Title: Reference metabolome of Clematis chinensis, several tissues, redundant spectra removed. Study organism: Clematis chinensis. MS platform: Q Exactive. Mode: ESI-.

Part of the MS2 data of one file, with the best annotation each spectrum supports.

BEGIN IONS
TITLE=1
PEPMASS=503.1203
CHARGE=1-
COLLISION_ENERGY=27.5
59.014 11 C2H3O2-
71.014 6 C3H3O2-
85.030 7 C4H5O2-
89.025 4 C3H5O3-
93.035 6 C6H5O-
119.050 4 C8H7O-
135.045 6 C8H7O2-
145.030 7 C9H5O2-
161.025 6 C9H5O3-
163.040 5 C9H7O3-
177.056 4 C10H9O3-
191.056 100 C7H11O6-
265.072 6 C13H13O6-
353.088 12 C16H17O9-
END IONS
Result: C24H23O12-; most likely C24H24O12 as [M-H]-. No structure assigned. Estimated probability 0.96.

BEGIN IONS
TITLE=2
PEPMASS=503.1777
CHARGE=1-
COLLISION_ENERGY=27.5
93.035 2
109.030 3
135.046 2
137.025 2
152.036 7
179.035 2
180.043 82 C9H8O4-•
181.046 2
191.056 4 C7H11O6-
195.066 100 C10H11O4-
196.069 3
267.066 2
327.087 4
END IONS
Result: C22H31O13-; most likely C22H32O13 as [M-H]-. No structure assigned. Likely class: Organooxygen compounds. Estimated probability 0.98.

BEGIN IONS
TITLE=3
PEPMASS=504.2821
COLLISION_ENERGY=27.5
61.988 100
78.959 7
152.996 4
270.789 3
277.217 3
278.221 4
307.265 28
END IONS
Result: Not annotated.

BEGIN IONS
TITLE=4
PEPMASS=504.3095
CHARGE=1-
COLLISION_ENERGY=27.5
78.959 6 O3P-
242.080 2
279.233 100 C18H31O2-
280.236 5
504.310 6 C25H47NO7P- (precursor)
END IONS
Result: C25H47NO7P-; most likely C25H48NO7P as [M-H]-. No structure assigned. Likely class: Glycerophospholipids. Estimated probability 0.99.
Structure candidates for C25H48NO7P [M-H]-, most likely first: 13% CCCCCC=CCC=CCCCCCCCC(=O)OCC(O)COP(=O)(O)OCCN(C)C (in silico) | 13% CCCCCC=CCC=CCCCCCCCC(=O)OC(CO)COP(=O)(O)OCCN(C)C | 74% none of these

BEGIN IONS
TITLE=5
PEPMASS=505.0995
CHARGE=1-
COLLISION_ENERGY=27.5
59.014 7 C2H3O2-
109.030 21 C6H5O2-
119.050 5 C8H7O-
129.035 8 C9H5O-
146.038 7
147.045 100 C9H7O2-
159.045 16 C10H7O2-
165.041 8 C5H9O6-
229.014 6
269.082 31 C16H13O4-
313.072 18 C17H13O6-
339.051 15 C18H11O7-
373.187 5
505.099 19 C23H21O13- (precursor)
END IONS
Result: C23H21O13-; most likely C23H22O13 as [M-H]-. No structure assigned. Estimated probability 1.00.

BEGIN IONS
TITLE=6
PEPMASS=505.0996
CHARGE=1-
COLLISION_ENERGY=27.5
109.030 22 C6H5O2-
119.050 5 C8H7O-
129.035 9 C9H5O-
145.030 5 C9H5O2-
146.038 6
147.045 100 C9H7O2-
159.045 18 C10H7O2-
165.041 8 C5H9O6-
229.014 7
269.082 38 C16H13O4-
295.061 4 C17H11O5-
313.072 21 C17H13O6-
339.051 19 C18H11O7-
505.099 18 C23H21O13- (precursor)
END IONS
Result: C23H21O13-; most likely C23H22O13 as [M-H]-. No structure assigned. Estimated probability 1.00.

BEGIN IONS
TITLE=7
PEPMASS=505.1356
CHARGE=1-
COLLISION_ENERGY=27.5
59.014 17 C2H3O2-
71.014 7 C3H3O2-
109.030 6 C6H5O2-
133.030 25 C8H5O2-
135.045 19 C8H7O2-
136.017 7
137.061 17 C8H9O2-
151.040 8 C8H7O3-
161.025 100 C9H5O3-
179.035 11 C9H7O4-
181.051 34 C9H9O4-
323.077 29 C15H15O8-
343.119 14 C19H19O6-
505.135 44 C24H25O12- (precursor)
END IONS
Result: Ion formula C24H25O12-; adduct and structure open. Estimated probability 1.00.

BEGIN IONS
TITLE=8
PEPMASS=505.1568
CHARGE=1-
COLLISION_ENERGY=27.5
59.014 19 C2H3O2-
71.014 6 C3H3O2-
73.029 6 C3H5O2-
74.991 5
101.025 4 C4H5O3-
109.030 5 C6H5O2-
119.050 4 C8H7O-
121.029 6 C7H5O2-
135.045 5 C8H7O2-
136.992 4
137.061 31 C8H9O2-
181.051 100 C9H9O4-
223.061 5 C11H11O5-
343.103 46 C15H19O9-
END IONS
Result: C21H29O14-; most likely C21H30O14 as [M-H]-. No structure assigned. Likely class: Organooxygen compounds. Estimated probability 0.97.

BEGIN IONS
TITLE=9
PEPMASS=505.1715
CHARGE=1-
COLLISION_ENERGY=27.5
59.014 13 C2H3O2-
71.014 15 C3H3O2-
73.030 7 C3H5O2-
85.030 7 C4H5O2-
101.024 13 C4H5O3-
190.027 16 C10H6O4-•
199.077 16 C13H11O2-
229.051 6 C13H9O4-
243.066 19 C14H11O4-
244.074 7
299.129 23 C18H19O4-
343.119 100 C19H19O6-
487.328 11
505.172 40 C25H29O11- (precursor)
END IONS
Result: C25H29O11-; most likely C25H30O11 as [M-H]-. No structure assigned. Estimated probability 0.97.

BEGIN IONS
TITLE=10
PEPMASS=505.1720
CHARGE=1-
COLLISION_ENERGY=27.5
189.019 3
190.027 11 C10H6O4-•
199.077 15 C13H11O2-
227.072 3
229.051 5 C13H9O4-
243.066 17 C14H11O4-
244.074 7
299.129 18 C18H19O4-
325.108 8 C19H17O5-
343.119 100 C19H19O6-
343.154 6
344.122 6
385.130 9 C21H21O7-
505.172 8 C25H29O11- (precursor)
END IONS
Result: C25H29O11-; most likely C25H30O11 as [M-H]-. No structure assigned. Estimated probability 0.99.

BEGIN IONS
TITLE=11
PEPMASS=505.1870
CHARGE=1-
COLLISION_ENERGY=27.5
109.066 2
119.050 96 C8H7O-
120.054 2
160.842 17
161.843 2
162.839 26
163.040 100 C9H7O3-
164.043 3
283.098 10 C17H15O4-
311.093 20 C18H15O5-
326.116 13 C19H18O5-•
341.140 26 C20H21O5-
END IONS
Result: Ion formula C29H29O8-; adduct and structure open. Estimated probability 0.96.

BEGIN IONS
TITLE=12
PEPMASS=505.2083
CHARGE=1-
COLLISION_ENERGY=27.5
59.014 8 C2H3O2-
71.014 4 C3H3O2-
82.954 5
189.019 7
190.027 12 C10H6O4-•
229.050 5 C13H9O4-
243.066 42 C14H11O4-
244.072 4
310.121 14 C19H18O4-•
311.128 5 C19H19O4-
312.137 23 C19H20O4-•
325.144 15 C20H21O4-
327.160 29 C20H23O4-
505.209 100 C26H33O10- (precursor)
END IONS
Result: C26H33O10-; most likely C26H34O10 as [M-H]-. No structure assigned. Estimated probability 0.99.

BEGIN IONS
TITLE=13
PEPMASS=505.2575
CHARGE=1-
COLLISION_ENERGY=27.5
78.959 11 O3P-
152.996 17 C3H6O5P-
227.033 3
245.043 3
277.217 100 C18H29O2-
278.221 5
505.257 29 C24H42O9P- (precursor)
END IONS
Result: LPG 18:3, C24H43O9P, [M-H]-; lysophosphatidylglycerol by its class-specific fragments.

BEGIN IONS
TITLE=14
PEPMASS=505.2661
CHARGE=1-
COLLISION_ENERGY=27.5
59.014 100 C2H3O2-
71.014 61 C3H3O2-
73.030 21 C3H5O2-
85.030 8 C4H5O2-
89.025 100 C3H5O3-
99.009 28 C4H3O3-
101.025 44 C4H5O3-
113.025 13 C5H5O3-
119.035 11 C4H7O4-
125.025 6 C6H5O3-
131.035 19 C5H7O4-
149.046 67 C5H9O5-
191.057 15 C7H11O6-
505.266 33 C24H41O11- (precursor)
END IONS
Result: C24H41O11-; most likely C24H42O11 as [M-H]-. No structure assigned. Estimated probability 0.96.

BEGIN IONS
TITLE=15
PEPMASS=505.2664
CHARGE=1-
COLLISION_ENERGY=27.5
59.014 38 C2H3O2-
71.014 52 C3H3O2-
73.030 23 C3H5O2-
83.014 8 C4H3O2-
85.030 22 C4H5O2-
89.025 19 C3H5O3-
99.009 12 C4H3O3-
101.025 45 C4H5O3-
113.025 19 C5H5O3-
125.025 5 C6H5O3-
161.046 19 C6H9O5-
329.140 9
373.223 43 C19H33O7-
505.266 100 C24H41O11- (precursor)
END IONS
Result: C24H41O11-; most likely C24H42O11 as [M-H]-. No structure assigned. Estimated probability 0.98.

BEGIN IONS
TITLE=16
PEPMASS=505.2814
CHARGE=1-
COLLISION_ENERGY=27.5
59.014 2
117.035 24 C8H5O-
118.043 3
119.050 34 C8H7O-
121.030 3
145.030 100 C9H5O2-
146.033 2
163.040 23 C9H7O3-
285.207 9 C16H29O4-
413.234 15 C25H33O5- (loss of C3H8O3)
431.244 18 C25H35O6- (loss of C3H6O2)
505.281 71 C28H41O8- (precursor)
END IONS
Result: Ion formula C28H41O8-; adduct and structure open. Likely class: Cinnamic acids and derivatives. Estimated probability 0.99.

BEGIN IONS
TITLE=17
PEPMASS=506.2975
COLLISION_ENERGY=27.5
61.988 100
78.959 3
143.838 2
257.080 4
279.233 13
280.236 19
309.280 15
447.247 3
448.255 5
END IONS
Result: Unassigned.

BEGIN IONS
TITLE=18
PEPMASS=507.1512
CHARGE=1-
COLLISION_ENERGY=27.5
59.014 24 C2H3O2-
61.988 10
71.014 16 C3H3O2-
89.025 11 C3H5O3-
101.025 14 C4H5O3-
113.024 6 C5H5O3-
225.056 17 C14H9O3-
253.051 18 C15H9O4-
268.075 6
269.045 9 C15H9O5-
296.068 11 C17H12O5-•
297.041 39 C16H9O6-
312.064 27 C17H12O6-•
327.088 100 C18H15O6-
END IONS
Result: Ion formula C24H27O12-; adduct and structure open. Estimated probability 0.99.

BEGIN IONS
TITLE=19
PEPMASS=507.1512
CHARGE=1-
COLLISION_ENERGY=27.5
59.014 30 C2H3O2-
61.988 12
71.014 24 C3H3O2-
73.030 9 C3H5O2-
85.030 9 C4H5O2-
89.025 15 C3H5O3-
101.025 13 C4H5O3-
225.056 23 C14H9O3-
253.051 20 C15H9O4-
269.046 12 C15H9O5-
296.069 11 C17H12O5-•
297.041 36 C16H9O6-
312.064 27 C17H12O6-•
327.088 100 C18H15O6-
END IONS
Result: Ion formula C24H27O12-; adduct and structure open. Estimated probability 0.99.

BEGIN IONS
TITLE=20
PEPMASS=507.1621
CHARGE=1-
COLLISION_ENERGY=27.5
59.014 9 C2H3O2-
71.014 5 C3H3O2-
124.077 8 C7H10NO-
132.046 23 C8H6NO-
133.054 21 C8H7NO-•
165.043 6
177.043 5
257.130 16 C15H17N2O2-
283.109 8 C16H15N2O3-
301.119 8 C16H17N2O4-
345.110 100 C17H17N2O6-
345.154 9
346.112 5
507.160 8 C23H27N2O11- (precursor)
END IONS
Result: C23H27N2O11-; most likely C23H28N2O11 as [M-H]-. No structure assigned. Estimated probability 0.95.

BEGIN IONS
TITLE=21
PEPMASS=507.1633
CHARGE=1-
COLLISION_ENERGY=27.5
59.014 7 C2H3O2-
124.077 9 C7H10NO-
132.046 30 C8H6NO-
133.054 29 C8H7NO-•
134.062 6 C8H8NO-
165.043 8
177.043 8
215.119 5 C13H15N2O-
257.130 20 C15H17N2O2-
283.109 11 C16H15N2O3-
301.120 12 C16H17N2O4-
345.109 100 C17H17N2O6-
346.113 5
507.163 7 C23H27N2O11- (precursor)
END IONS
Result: C23H27N2O11-; most likely C23H28N2O11 as [M-H]-. No structure assigned. Estimated probability 0.96.

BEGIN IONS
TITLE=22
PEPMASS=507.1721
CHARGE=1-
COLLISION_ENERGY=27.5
59.014 100 C2H3O2-
71.014 33 C3H3O2-
73.029 19 C3H5O2-
83.014 23 C4H3O2-
85.066 76 C5H9O-
101.025 33 C4H5O3-
113.025 41 C5H5O3-
150.032 23 C8H6O3-•
165.056 29 C9H9O3-
189.077 30 C8H13O5-
190.027 28 C10H6O4-•
195.066 22 C10H11O4-
223.061 33 C11H11O5-
345.134 82 C19H21O6-
END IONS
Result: Ion formula probably C21H31O14-. Estimated probability 0.67.

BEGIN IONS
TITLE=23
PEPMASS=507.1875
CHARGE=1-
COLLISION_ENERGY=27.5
177.020 7 C9H5O4-
204.006 5
205.014 24
206.022 8
215.071 6 C13H11O3-
217.014 11
218.022 6
246.053 4
259.061 41 C14H11O5-
260.068 9
344.126 14 C19H20O6-•
345.134 100 C19H21O6-
346.138 6
507.187 67 C25H31O11- (precursor)
END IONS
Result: C25H31O11-; most likely C25H32O11 as [M-H]-. No structure assigned. Estimated probability 0.99.

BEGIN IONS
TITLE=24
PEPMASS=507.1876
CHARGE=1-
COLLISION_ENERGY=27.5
59.014 6 C2H3O2-
177.019 5 C9H5O4-
190.027 11 C10H6O4-•
191.035 12 C10H7O4-
203.035 4 C11H7O4-
204.007 9
205.014 12
218.022 5
231.066 7 C13H11O4-
259.061 54 C14H11O5-
344.126 42 C19H20O6-•
345.134 100 C19H21O6-
346.138 5
507.187 37 C25H31O11- (precursor)
END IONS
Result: C25H31O11-; most likely C25H32O11 as [M-H]-. No structure assigned. Estimated probability 0.98.

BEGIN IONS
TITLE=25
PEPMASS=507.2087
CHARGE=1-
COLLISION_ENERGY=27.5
59.014 35 C2H3O2-
71.014 14 C3H3O2-
85.030 3
87.009 5 C3H3O3-
89.025 14 C3H5O3-
101.025 9 C4H5O3-
113.025 6 C5H5O3-
119.035 4 C4H7O4-
195.139 8 C12H19O2-
213.150 2
375.202 100 C18H31O8-
376.206 5
END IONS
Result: Ion formula probably C22H35O13-. Estimated probability 0.85.

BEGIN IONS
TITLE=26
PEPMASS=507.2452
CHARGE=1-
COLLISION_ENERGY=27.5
59.014 51 C2H3O2-
61.988 6
71.014 41 C3H3O2-
73.029 10 C3H5O2-
85.030 13 C4H5O2-
89.024 24 C3H5O3-
101.025 30 C4H5O3-
112.988 9 C4HO4-
113.025 14 C5H5O3-
131.035 12 C5H7O4-
161.046 10 C6H9O5-
315.181 19 C16H27O6-
447.224 100 C21H35O10- (loss of C2H4O2)
448.226 8
END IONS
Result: C23H39O12-; most likely C21H36O10 as [M+CH3COO]-. No structure assigned. Likely class: Prenol lipids. Estimated probability 0.95.

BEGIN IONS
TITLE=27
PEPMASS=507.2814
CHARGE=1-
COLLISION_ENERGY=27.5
55.019 5 C3H3O-
59.014 32 C2H3O2-
71.014 43 C3H3O2-
73.030 26 C3H5O2-
83.014 9 C4H3O2-
85.030 22 C4H5O2-
89.025 11 C3H5O3-
99.009 8 C4H3O3-
101.025 38 C4H5O3-
113.025 17 C5H5O3-
125.025 4 C6H5O3-
161.046 16 C6H9O5-
375.239 42 C19H35O7-
507.281 100 C24H43O11- (precursor)
END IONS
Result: C24H43O11-; most likely C24H44O11 as [M-H]-. No structure assigned. Estimated probability 0.99.

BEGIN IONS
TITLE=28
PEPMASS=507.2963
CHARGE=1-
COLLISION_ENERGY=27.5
117.035 21 C8H5O-
118.042 3
119.050 30 C8H7O-
145.030 100 C9H5O2-
163.040 22 C9H7O3-
190.027 3
287.223 8 C16H31O4-
415.250 14 C25H35O5- (loss of C3H8O3)
433.260 20 C25H37O6- (loss of C3H6O2)
434.264 2
507.296 65 C28H43O8- (precursor)
END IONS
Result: Ion formula C28H43O8-; adduct and structure open. Estimated probability 1.00.

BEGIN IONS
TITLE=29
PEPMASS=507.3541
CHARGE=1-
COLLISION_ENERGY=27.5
59.014 49 C2H3O2-
71.014 62 C3H3O2-
73.030 23 C3H5O2-
83.014 11 C4H3O2-
85.030 30 C4H5O2-
89.025 18 C3H5O3-
99.009 7 C4H3O3-
101.025 49 C4H5O3-
113.025 28 C5H5O3-
119.035 6 C4H7O4-
159.030 6 C6H7O5-
161.046 28 C6H9O5-
345.301 17 C20H41O4-
507.354 100 C26H51O9- (precursor)
END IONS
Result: Ion formula C26H51O9-; adduct and structure open. Estimated probability 0.99.

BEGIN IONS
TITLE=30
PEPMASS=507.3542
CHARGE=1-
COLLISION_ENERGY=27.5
59.014 89 C2H3O2-
71.014 100 C3H3O2-
73.030 23 C3H5O2-
83.014 8 C4H3O2-
85.030 35 C4H5O2-
89.025 46 C3H5O3-
95.014 7 C5H3O2-
99.009 9 C4H3O3-
101.025 61 C4H5O3-
113.025 40 C5H5O3-
119.035 18 C4H7O4-
161.046 41 C6H9O5-
345.301 16 C20H41O4-
507.354 47 C26H51O9- (precursor)
END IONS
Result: C26H51O9-; most likely C26H52O9 as [M-H]-. No structure assigned. Estimated probability 0.99.

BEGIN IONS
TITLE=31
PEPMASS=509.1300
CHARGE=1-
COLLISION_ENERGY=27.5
59.014 19 C2H3O2-
61.988 20
109.030 29 C6H5O2-
125.025 39 C6H5O3-
135.045 26 C8H7O2-
137.025 46 C7H5O3-
149.024 19 C8H5O3-
161.024 20 C9H5O3-
175.040 34 C10H7O3-
259.061 55 C14H11O5-
269.045 32 C15H9O5-
287.056 100 C15H11O6-
289.072 18 C15H13O6-
446.138 19
END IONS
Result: Ion formula C23H25O13-; adduct and structure open. Estimated probability 0.94.

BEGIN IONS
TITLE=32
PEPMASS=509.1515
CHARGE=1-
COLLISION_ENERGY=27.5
59.014 81 C2H3O2-
71.014 63 C3H3O2-
85.029 33 C4H5O2-
89.024 58 C3H5O3-
101.025 37 C4H5O3-
139.003 25
140.012 85 C6H4O4-•
149.045 31 C5H9O5-
155.035 100 C7H7O4-
177.055 32 C10H9O3-
293.087 26 C11H17O9-
311.077 37 C14H15O8-
449.131 90 C18H25O13- (loss of C2H4O2)
473.128 26
END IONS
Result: Ion formula C20H29O15-; adduct and structure open. Estimated probability 0.99.

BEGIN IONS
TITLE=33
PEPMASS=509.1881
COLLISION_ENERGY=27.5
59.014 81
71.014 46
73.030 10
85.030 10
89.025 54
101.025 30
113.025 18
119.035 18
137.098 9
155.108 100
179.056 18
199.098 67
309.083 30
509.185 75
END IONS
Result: No annotation.
